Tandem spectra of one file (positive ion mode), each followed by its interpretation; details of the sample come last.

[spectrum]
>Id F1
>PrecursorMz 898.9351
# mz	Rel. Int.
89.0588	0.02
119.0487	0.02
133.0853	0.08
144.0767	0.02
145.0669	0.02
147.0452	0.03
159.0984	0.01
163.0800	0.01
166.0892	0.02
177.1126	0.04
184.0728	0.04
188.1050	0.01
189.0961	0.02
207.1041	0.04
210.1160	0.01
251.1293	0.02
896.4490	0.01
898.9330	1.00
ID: No confident match or formula. It comes off at 9.3 min.

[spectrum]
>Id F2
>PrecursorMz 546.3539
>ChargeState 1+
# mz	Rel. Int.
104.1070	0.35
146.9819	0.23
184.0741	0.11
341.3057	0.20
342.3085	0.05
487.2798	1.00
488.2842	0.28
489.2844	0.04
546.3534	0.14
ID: Lipid LPC 18:0 (C26H54NO7P, [M+Na]+), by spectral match. Class: lysophosphatidylcholine. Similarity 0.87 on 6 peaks. It comes off at 7.2 min.
Peak assignments: 546.3534 = C26H54NNaO7P+ (precursor); 487.2798 = C23H45NaO7P+ (C3H9N lost); 341.3057 = C21H41O3+; 146.9819 = C2H5NaO4P+; 104.1070 = C5H14NO+

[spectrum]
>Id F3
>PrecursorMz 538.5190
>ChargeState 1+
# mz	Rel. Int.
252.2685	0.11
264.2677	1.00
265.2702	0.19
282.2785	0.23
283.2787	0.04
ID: Fragments are those of a ceramide. Mass fits Cer 18:1;O2/16:0, C34H67NO3, as [M+H]+. It comes off at 10.4 min.
Peak assignments: 282.2785 = C18H36NO+; 264.2677 = C18H34N+; 252.2685 = C17H34N+

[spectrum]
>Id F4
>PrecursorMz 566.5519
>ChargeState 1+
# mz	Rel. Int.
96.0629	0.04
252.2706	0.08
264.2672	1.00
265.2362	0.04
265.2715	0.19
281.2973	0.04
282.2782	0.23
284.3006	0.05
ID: ceramide; Cer 18:1;O2/18:0; C36H71NO3; [M+H]+. Double-bond positions are not determined. It comes off at 11.1 min.
Peak assignments: 282.2782 = C18H36NO+; 264.2672 = C18H34N+; 252.2706 = C17H34N+

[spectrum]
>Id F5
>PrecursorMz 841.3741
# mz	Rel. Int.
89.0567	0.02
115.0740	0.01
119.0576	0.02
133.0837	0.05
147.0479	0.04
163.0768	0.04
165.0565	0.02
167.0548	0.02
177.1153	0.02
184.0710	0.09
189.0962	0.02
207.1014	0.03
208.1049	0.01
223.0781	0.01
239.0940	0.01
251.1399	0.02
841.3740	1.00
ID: No annotation. It comes off at 10.3 min.

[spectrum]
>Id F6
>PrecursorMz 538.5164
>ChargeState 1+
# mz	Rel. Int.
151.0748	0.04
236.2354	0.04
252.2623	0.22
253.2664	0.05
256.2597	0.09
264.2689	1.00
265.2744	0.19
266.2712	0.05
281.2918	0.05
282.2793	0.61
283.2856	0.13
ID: Level 3: Cer 18:1;O2/16:0 | C34H67NO3 | [M+H]+. It comes off at 10.4 min.
Peak assignments: 282.2793 = C18H36NO+; 264.2689 = C18H34N+; 236.2354 = C16H30N+

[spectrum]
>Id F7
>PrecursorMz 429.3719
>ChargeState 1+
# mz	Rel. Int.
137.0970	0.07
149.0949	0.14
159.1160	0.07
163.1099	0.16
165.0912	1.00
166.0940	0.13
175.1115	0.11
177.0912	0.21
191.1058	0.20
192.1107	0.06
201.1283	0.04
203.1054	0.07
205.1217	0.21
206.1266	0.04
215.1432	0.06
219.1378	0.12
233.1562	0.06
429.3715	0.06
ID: Composition C29H49O2+; not identified further. It comes off at 9.7 min.
Structure candidates for C29H48O2 [M+H]+, most likely first: 0.26 Cc1c(C)c2c(c(C)c1O)CCC(C)(C=CCC(C)CCCC(C)CCCC(C)C)O2; 0.74 something else
Peak assignments: 429.3715 = C29H49O2+ (precursor); 219.1378 = C14H19O2+; 215.1432 = C15H19O+; 205.1217 = C13H17O2+; 203.1054 = C13H15O2+; 201.1283 = C14H17O+; 191.1058 = C12H15O2+; 177.0912 = C11H13O2+; 175.1115 = C12H15O+; 165.0912 = C10H13O2+; 163.1099 = C11H15O+; 159.1160 = C12H15+; 149.0949 = C10H13O+; 137.0970 = C9H13O+

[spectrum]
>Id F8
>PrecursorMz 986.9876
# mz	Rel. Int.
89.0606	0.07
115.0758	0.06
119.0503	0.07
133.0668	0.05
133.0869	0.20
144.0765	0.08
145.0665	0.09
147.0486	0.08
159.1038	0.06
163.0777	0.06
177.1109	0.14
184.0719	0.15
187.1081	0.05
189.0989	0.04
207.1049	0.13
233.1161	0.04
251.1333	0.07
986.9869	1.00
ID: No confident match or formula. It comes off at 9.2 min.

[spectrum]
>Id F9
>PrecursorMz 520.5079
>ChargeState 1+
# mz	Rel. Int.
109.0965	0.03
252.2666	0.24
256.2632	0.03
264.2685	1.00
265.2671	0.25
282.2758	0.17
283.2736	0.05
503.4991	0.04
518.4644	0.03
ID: Head-group and chain ions give ceramide: Cer 18:1;O2/16:0, C34H67NO3, [M+H-H2O]+. It comes off at 10.4 min.
Peak assignments: 282.2758 = C18H36NO+; 264.2685 = C18H34N+; 252.2666 = C17H34N+

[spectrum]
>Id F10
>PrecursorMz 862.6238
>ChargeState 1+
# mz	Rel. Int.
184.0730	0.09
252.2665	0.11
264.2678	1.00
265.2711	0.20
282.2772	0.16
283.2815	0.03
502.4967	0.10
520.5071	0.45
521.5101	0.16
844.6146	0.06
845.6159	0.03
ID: C46H87NO13, seen as [M+H]+: Hex2Cer 18:1;O2/16:0. Belongs to dihexosylceramide. It comes off at 9.3 min.
Peak assignments: 844.6146 = C46H86NO12+ (H2O lost); 520.5071 = C34H66NO2+; 502.4967 = C34H64NO+; 282.2772 = C18H36NO+; 264.2678 = C18H34N+; 252.2665 = C17H34N+

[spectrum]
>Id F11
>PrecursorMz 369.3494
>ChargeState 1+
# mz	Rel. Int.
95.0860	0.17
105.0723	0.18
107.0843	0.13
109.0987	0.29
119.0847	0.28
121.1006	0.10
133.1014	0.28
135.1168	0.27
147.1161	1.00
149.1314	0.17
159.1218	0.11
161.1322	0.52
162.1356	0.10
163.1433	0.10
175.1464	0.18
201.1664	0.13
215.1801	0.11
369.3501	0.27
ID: Composition C27H45+; not identified further. Likely class: Steroids and steroid derivatives. It comes off at 10.2 min.
Peak assignments: 369.3501 = C27H45+ (precursor); 215.1801 = C16H23+; 175.1464 = C13H19+; 161.1322 = C12H17+; 149.1314 = C11H17+; 147.1161 = C11H15+; 135.1168 = C10H15+; 133.1014 = C10H13+; 121.1006 = C9H13+; 119.0847 = C9H11+; 107.0843 = C8H11+; 95.0860 = C7H11+

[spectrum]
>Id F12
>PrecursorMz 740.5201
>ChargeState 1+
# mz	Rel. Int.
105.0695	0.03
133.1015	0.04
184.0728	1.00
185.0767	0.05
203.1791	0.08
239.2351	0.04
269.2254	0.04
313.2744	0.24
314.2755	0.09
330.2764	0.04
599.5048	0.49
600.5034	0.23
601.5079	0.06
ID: Composition C41H75NO8P+; not identified further. Likely class: Glycerophospholipids. It comes off at 9.2 min.
Peak assignments: 599.5048 = C39H67O4+; 313.2744 = C19H37O3+; 239.2351 = C16H31O+; 203.1791 = C15H23+; 133.1015 = C10H13+

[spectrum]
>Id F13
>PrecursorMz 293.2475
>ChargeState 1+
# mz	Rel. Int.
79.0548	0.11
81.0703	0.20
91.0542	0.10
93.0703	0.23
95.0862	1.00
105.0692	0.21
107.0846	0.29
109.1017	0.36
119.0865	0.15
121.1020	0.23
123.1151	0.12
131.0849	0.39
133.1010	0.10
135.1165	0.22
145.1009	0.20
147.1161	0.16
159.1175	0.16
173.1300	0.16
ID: C19H33O2+; most likely C19H32O2 as [M+H]+. No structure assigned. Likely class: Fatty Acyls. It comes off at 7.3 min.
Peak assignments: 159.1175 = C12H15+; 147.1161 = C11H15+; 145.1009 = C11H13+; 135.1165 = C10H15+; 133.1010 = C10H13+; 131.0849 = C10H11+; 123.1151 = C9H15+; 121.1020 = C9H13+; 119.0865 = C9H11+; 109.1017 = C8H13+; 107.0846 = C8H11+; 105.0692 = C8H9+; 95.0862 = C7H11+; 93.0703 = C7H9+; 91.0542 = C7H7+; 81.0703 = C6H9+; 79.0548 = C6H7+

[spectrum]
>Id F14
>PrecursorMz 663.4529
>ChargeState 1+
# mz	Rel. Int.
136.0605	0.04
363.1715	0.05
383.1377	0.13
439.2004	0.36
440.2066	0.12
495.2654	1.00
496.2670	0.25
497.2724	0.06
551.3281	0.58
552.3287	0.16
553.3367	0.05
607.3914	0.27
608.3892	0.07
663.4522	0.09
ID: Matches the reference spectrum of Tris(2,4-di-tert-butylphenyl)phosphate. Formula C42H63O4P, ion [M+H]+, structure C(C)(C)(C)c1ccc(OP(=O)(Oc2ccc(C(C)(C)C)cc2C(C)(C)C)Oc2ccc(C(C)(C)C)cc2C(C)(C)C)c(C(C)(C)C)c1. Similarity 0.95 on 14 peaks. It comes off at 10.7 min.
Peak assignments: 663.4522 = C42H64O4P+ (precursor); 607.3914 = C38H56O4P+ (C4H8 lost); 551.3281 = C34H48O4P+; 495.2654 = C30H40O4P+; 439.2004 = C26H32O4P+; 383.1377 = C22H24O4P+

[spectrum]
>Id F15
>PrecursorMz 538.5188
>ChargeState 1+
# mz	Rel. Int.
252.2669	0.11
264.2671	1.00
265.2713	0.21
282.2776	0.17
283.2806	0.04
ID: Head-group and chain ions give ceramide: Cer 18:1;O2/16:0, C34H67NO3, [M+H]+. It comes off at 10.5 min.
Peak assignments: 282.2776 = C18H36NO+; 264.2671 = C18H34N+; 252.2669 = C17H34N+

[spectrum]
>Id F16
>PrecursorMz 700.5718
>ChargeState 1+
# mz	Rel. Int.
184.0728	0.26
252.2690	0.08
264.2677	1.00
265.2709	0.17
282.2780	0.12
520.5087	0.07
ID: Fragments are those of a hexosylceramide. Mass fits HexCer 18:1;O2/16:0, C40H77NO8, as [M+H]+. It comes off at 9.6 min.
Peak assignments: 520.5087 = C34H66NO2+; 282.2780 = C18H36NO+; 264.2677 = C18H34N+; 252.2690 = C17H34N+

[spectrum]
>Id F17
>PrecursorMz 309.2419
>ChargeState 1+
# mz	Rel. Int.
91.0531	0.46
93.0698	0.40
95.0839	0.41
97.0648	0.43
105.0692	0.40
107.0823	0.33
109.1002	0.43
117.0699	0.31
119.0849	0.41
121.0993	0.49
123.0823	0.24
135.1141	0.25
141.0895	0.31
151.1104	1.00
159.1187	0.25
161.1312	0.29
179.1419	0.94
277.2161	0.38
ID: Composition C19H33O3+; not identified further. It comes off at 7.5 min.
Peak assignments: 277.2161 = C18H29O2+ (CH4O lost); 179.1419 = C12H19O+; 161.1312 = C12H17+; 151.1104 = C10H15O+; 141.0895 = C8H13O2+; 121.0993 = C9H13+; 119.0849 = C9H11+; 117.0699 = C9H9+; 109.1002 = C8H13+; 105.0692 = C8H9+; 97.0648 = C6H9O+; 95.0839 = C7H11+; 93.0698 = C7H9+; 91.0531 = C7H7+

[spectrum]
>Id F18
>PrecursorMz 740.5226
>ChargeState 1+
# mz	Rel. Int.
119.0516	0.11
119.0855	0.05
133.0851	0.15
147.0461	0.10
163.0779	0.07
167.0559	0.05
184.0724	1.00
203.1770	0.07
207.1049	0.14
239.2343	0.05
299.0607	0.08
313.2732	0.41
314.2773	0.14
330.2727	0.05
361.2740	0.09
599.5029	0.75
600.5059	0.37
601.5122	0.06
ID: Composition C41H75NO8P+; not identified further. Likely class: Glycerophospholipids. It comes off at 9.4 min.
Peak assignments: 599.5029 = C39H67O4+; 361.2740 = C23H37O3+; 313.2732 = C19H37O3+; 239.2343 = C16H31O+; 203.1770 = C15H23+; 119.0855 = C9H11+

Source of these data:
Sample origin: Homo sapiens
MS platform: maXis
Material: plasma
Data set: S aureus infection biomarkers
